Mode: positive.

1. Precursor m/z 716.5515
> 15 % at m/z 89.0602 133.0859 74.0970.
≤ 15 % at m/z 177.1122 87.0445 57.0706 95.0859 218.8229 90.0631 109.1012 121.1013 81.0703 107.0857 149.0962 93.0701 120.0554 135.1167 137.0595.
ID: The ion is C36H78NO12+. (p = 0.96). Retention 599 s.
Peaks:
- 177.1122: C8H17O4+
- 109.1012: C8H13+
- 95.0859: C7H11+
- 89.0602: C4H9O2+
- 87.0445: C4H7O2+
- 81.0703: C6H9+
- 57.0706: C4H9+

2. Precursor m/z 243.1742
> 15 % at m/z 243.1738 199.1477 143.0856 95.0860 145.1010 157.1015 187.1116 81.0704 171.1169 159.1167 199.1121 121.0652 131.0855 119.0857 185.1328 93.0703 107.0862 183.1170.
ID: The ion is C17H23O+. (p = 0.99). Retention 568 s.
Peaks:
- 243.1738: precursor
- 199.1477: C15H19+ loss of C2H4O
- 199.1121: C14H15O+ loss of C3H8
- 187.1116: C13H15O+ loss of C4H8
- 185.1328: C14H17+ loss of C3H6O
- 183.1170: C14H15+ loss of C3H8O
- 171.1169: C13H15+ loss of C4H8O
- 157.1015: C12H13+ loss of C5H10O
- 143.0856: C11H11+
- 121.0652: C8H9O+
- 119.0857: C9H11+
- 107.0862: C8H11+
- 95.0860: C7H11+
- 93.0703: C7H9+
- 81.0704: C6H9+

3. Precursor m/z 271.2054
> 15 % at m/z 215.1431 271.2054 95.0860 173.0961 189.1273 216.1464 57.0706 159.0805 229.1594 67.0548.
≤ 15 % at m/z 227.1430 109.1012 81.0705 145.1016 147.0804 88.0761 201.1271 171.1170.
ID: The ion is C19H27O+. (p = 0.99). Retention 587 s.
Peaks:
- 271.2054: precursor
- 229.1594: C16H21O+ loss of C3H6
- 227.1430: C16H19O+ loss of C3H8
- 215.1431: C15H19O+ loss of C4H8
- 201.1271: C14H17O+ loss of C5H10
- 189.1273: C13H17O+ loss of C6H10
- 173.0961: C12H13O+ loss of C7H14
- 171.1170: C13H15+
- 159.0805: C11H11O+
- 109.1012: C8H13+
- 95.0860: C7H11+
- 81.0705: C6H9+
- 67.0548: C5H7+
- 57.0706: C4H9+

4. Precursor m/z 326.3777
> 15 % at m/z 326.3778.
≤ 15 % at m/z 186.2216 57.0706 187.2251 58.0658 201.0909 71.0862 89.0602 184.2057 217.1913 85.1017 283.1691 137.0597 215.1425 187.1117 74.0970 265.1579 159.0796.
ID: Didecyl-dimethylammonium, CCCCCCCCCC[N+](C)(C)CCCCCCCCCC or a close isomer (C22H48N, [M]+). (p = 0.91). Retention 590 s.
Possible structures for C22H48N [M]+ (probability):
- 0.91 Didecyl-dimethylammonium, CCCCCCCCCC[N+](C)(C)CCCCCCCCCC
- 0.09 other
Peaks:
- 326.3778: precursor
- 186.2216: C12H28N+
- 184.2057: C12H26N+
- 85.1017: C6H13+
- 74.0970: C4H12N+
- 71.0862: C5H11+
- 58.0658: C3H8N+
- 57.0706: C4H9+

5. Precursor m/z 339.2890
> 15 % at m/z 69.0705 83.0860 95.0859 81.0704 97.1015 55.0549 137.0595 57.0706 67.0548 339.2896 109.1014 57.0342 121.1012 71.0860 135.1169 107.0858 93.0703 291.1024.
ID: The ion is C21H39O3+. (p = 1.00). Retention 592 s.
Peaks:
- 339.2896: precursor
- 137.0595: C8H9O2+
- 135.1169: C10H15+
- 109.1014: C8H13+
- 107.0858: C8H11+
- 97.1015: C7H13+
- 95.0859: C7H11+
- 93.0703: C7H9+
- 83.0860: C6H11+
- 81.0704: C6H9+
- 71.0860: C5H11+
- 69.0705: C5H9+
- 67.0548: C5H7+
- 57.0706: C4H9+
- 57.0342: C3H5O+
- 55.0549: C4H7+

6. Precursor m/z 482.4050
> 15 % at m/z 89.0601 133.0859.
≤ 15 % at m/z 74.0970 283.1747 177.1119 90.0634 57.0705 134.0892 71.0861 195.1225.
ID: Ion C25H56NO7+, likely [M+NH4]+ of C25H52O7; structure open. (p = 0.93). Retention 590 s.
Possible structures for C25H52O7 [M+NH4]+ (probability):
- 0.21 CCCCCCCCCCCCCOCCOCCOCCOCCOCCOCCO
- 0.12 CCCCCCCCCCCC(C)OCCOCCOCCOCCOCCOCCO (in silico)
- 0.03 CC(C)CCCCCCCCCCOCCOCCOCCOCCOCCOCCO
- 0.64 other

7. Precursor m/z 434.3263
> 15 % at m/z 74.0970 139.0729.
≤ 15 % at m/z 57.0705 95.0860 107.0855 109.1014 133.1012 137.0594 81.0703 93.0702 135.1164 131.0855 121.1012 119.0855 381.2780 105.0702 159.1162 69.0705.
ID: The ion is C26H44NO4+. (p = 1.00). Retention 571 s.
Peaks:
- 137.0594: C8H9O2+
- 135.1164: C10H15+
- 119.0855: C9H11+
- 109.1014: C8H13+
- 107.0855: C8H11+
- 105.0702: C8H9+
- 95.0860: C7H11+
- 93.0702: C7H9+
- 81.0703: C6H9+
- 69.0705: C5H9+
- 57.0705: C4H9+

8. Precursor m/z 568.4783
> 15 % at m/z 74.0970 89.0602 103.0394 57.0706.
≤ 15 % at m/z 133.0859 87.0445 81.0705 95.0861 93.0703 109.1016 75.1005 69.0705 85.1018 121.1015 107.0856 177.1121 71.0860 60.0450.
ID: The ion is C30H66NO8+. (p = 0.97). Retention 573 s.
Peaks:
- 109.1016: C8H13+
- 103.0394: C4H7O3+
- 95.0861: C7H11+
- 93.0703: C7H9+
- 87.0445: C4H7O2+
- 85.1018: C6H13+
- 81.0705: C6H9+
- 69.0705: C5H9+
- 57.0706: C4H9+

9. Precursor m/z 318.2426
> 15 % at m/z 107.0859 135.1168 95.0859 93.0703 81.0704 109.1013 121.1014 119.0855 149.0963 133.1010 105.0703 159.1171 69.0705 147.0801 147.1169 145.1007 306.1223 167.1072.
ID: Ion C20H32NO2+, likely [M+NH4]+ of C20H28O2; structure open. (p = 0.93). Retention 571 s.
Peaks:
- 167.1072: C10H15O2+
- 147.1169: C11H15+
- 135.1168: C10H15+
- 119.0855: C9H11+
- 109.1013: C8H13+
- 107.0859: C8H11+
- 105.0703: C8H9+
- 95.0859: C7H11+
- 93.0703: C7H9+
- 81.0704: C6H9+
- 69.0705: C5H9+

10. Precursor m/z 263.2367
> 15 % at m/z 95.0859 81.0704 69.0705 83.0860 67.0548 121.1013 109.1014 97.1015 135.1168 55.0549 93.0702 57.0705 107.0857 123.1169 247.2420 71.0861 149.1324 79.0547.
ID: The ion is C18H31O+. (p = 1.00). Retention 591 s.
Peaks:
- 149.1324: C11H17+
- 135.1168: C10H15+
- 123.1169: C9H15+
- 109.1014: C8H13+
- 107.0857: C8H11+
- 97.1015: C7H13+
- 95.0859: C7H11+
- 93.0702: C7H9+
- 83.0860: C6H11+
- 81.0704: C6H9+
- 79.0547: C6H7+
- 71.0861: C5H11+
- 69.0705: C5H9+
- 67.0548: C5H7+
- 57.0705: C4H9+
- 55.0549: C4H7+

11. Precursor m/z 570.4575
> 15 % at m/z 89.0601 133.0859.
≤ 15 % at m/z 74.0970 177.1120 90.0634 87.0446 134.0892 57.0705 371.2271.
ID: Ion C29H64NO9+, likely [M+NH4]+ of C29H60O9; structure open. (p = 0.95). Retention 586 s.
Possible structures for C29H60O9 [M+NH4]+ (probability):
- 0.26 CCCCCCCCCCCC(C)OCCOCCOCCOCCOCCOCCOCCOCCO
- 0.14 CCCCCCCCCCCCCOCCOCCOCCOCCOCCOCCOCCOCCO
- 0.04 CCCCCCCCCCC(CC)OCCOCCOCCOCCOCCOCCOCCOCCO (in silico)
- 0.03 CCCCCCC(CCCCCC)OCCOCCOCCOCCOCCOCCOCCOCCO (in silico)
- 0.53 other
Peaks:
- 177.1120: C8H17O4+
- 89.0601: C4H9O2+
- 87.0446: C4H7O2+

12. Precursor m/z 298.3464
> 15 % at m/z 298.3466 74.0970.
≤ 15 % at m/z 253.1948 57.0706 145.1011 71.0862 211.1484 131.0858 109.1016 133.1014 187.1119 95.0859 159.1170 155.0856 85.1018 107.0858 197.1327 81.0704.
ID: The ion is C20H44N+. (p = 0.96). Retention 602 s.
Peaks:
- 298.3466: precursor
- 85.1018: C6H13+
- 74.0970: C4H12N+
- 71.0862: C5H11+
- 57.0706: C4H9+

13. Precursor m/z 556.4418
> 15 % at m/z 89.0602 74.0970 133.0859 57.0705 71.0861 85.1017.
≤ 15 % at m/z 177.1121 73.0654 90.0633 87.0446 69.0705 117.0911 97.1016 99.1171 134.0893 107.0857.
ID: The ion is C28H62NO9+. (p = 1.00). Retention 575 s.
Peaks:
- 177.1121: C8H17O4+
- 89.0602: C4H9O2+
- 87.0446: C4H7O2+
- 85.1017: C6H13+
- 73.0654: C4H9O+
- 71.0861: C5H11+
- 57.0705: C4H9+

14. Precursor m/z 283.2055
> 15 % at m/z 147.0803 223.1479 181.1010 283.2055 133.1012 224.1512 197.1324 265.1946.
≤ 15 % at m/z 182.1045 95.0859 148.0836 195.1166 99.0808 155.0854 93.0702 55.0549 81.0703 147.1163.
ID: The ion is C20H27O+. (p = 1.00). Retention 569 s.
Peaks:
- 283.2055: precursor
- 223.1479: C17H19+ loss of C3H8O
- 197.1324: C15H17+ loss of C5H10O
- 195.1166: C15H15+ loss of C5H12O
- 181.1010: C14H13+
- 155.0854: C12H11+
- 147.1163: C11H15+
- 99.0808: C6H11O+
- 95.0859: C7H11+
- 93.0702: C7H9+
- 81.0703: C6H9+
- 55.0549: C4H7+

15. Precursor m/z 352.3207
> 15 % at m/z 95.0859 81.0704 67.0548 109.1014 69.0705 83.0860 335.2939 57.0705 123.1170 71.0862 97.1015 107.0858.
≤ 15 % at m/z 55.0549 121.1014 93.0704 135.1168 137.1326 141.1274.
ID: Ion C22H42NO2+, likely [M+NH4]+ of C22H38O2; structure open. (p = 0.90). Retention 600 s.
Peaks:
- 141.1274: C9H17O+
- 137.1326: C10H17+
- 135.1168: C10H15+
- 123.1170: C9H15+
- 109.1014: C8H13+
- 107.0858: C8H11+
- 97.1015: C7H13+
- 95.0859: C7H11+
- 93.0704: C7H9+
- 83.0860: C6H11+
- 81.0704: C6H9+
- 71.0862: C5H11+
- 69.0705: C5H9+
- 67.0548: C5H7+
- 57.0705: C4H9+
- 55.0549: C4H7+

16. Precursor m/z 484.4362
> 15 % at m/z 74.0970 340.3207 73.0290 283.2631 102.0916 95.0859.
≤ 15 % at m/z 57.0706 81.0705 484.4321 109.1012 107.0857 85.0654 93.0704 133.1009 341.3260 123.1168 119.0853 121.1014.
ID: Best ion formula, uncertain: C29H58NO4+. (p = 0.68). Retention 582 s.
Peaks:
- 484.4321: precursor
- 340.3207: C21H42NO2+
- 283.2631: C18H35O2+
- 123.1168: C9H15+
- 119.0853: C9H11+
- 109.1012: C8H13+
- 107.0857: C8H11+
- 95.0859: C7H11+
- 93.0704: C7H9+
- 85.0654: C5H9O+
- 81.0705: C6H9+
- 73.0290: C3H5O2+
- 57.0706: C4H9+

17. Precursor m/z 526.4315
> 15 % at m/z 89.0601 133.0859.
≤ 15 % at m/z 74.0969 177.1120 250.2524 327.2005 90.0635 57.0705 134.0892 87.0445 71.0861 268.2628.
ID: Ion C27H60NO8+, likely [M+NH4]+ of C27H56O8; structure open. Class: Organooxygen compounds. (p = 0.95). Retention 588 s.
Possible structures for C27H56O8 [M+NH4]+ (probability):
- 0.19 CCCCCCCCCCCCCOCCOCCOCCOCCOCCOCCOCCO
- 0.10 CCCCCCCCCCCC(C)OCCOCCOCCOCCOCCOCCOCCO (in silico)
- 0.71 other
Peaks:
- 57.0705: C4H9+

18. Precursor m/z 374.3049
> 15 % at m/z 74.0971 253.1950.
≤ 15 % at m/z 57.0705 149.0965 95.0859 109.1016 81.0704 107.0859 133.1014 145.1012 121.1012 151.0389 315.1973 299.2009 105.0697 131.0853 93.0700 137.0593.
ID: The ion is C24H40NO2+. (p = 0.98). Retention 572 s.
Peaks:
- 137.0593: C8H9O2+
- 109.1016: C8H13+
- 107.0859: C8H11+
- 105.0697: C8H9+
- 95.0859: C7H11+
- 93.0700: C7H9+
- 81.0704: C6H9+
- 74.0971: C4H12N+
- 57.0705: C4H9+

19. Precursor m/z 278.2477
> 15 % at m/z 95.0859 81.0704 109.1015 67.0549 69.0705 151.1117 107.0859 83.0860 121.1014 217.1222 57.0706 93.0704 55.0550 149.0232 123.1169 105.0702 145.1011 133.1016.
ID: The ion is C18H32NO+. (p = 0.98). Retention 582 s.
Peaks:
- 151.1117: C10H15O+
- 123.1169: C9H15+
- 109.1015: C8H13+
- 107.0859: C8H11+
- 105.0702: C8H9+
- 95.0859: C7H11+
- 93.0704: C7H9+
- 83.0860: C6H11+
- 81.0704: C6H9+
- 69.0705: C5H9+
- 67.0549: C5H7+
- 57.0706: C4H9+
- 55.0550: C4H7+

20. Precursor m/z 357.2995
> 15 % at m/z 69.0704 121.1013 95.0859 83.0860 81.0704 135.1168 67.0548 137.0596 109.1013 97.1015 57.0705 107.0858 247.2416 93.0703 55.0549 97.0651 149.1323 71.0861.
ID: [M+H]+ of MG 18:1, C21H40O4. (p = 0.97). Retention 592 s.
Peaks:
- 247.2416: C18H31+
- 149.1323: C11H17+
- 137.0596: C8H9O2+
- 135.1168: C10H15+
- 109.1013: C8H13+
- 107.0858: C8H11+
- 97.1015: C7H13+
- 97.0651: C6H9O+
- 95.0859: C7H11+
- 93.0703: C7H9+
- 83.0860: C6H11+
- 81.0704: C6H9+
- 71.0861: C5H11+
- 69.0704: C5H9+
- 67.0548: C5H7+
- 57.0705: C4H9+
- 55.0549: C4H7+

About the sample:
Source given for the study: environmental samples
Mass spectrometer: Q Exactive HF
Preparation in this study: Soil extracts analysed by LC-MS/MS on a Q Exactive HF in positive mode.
Method: positive mode LC-MS/MS, Q Exactive HF
Setting: forest
Material: forest soil
Title: Tuebingen Forest Soil Meta-Metabolome
Keywords: Soil, Meta-Metabolome
Accession: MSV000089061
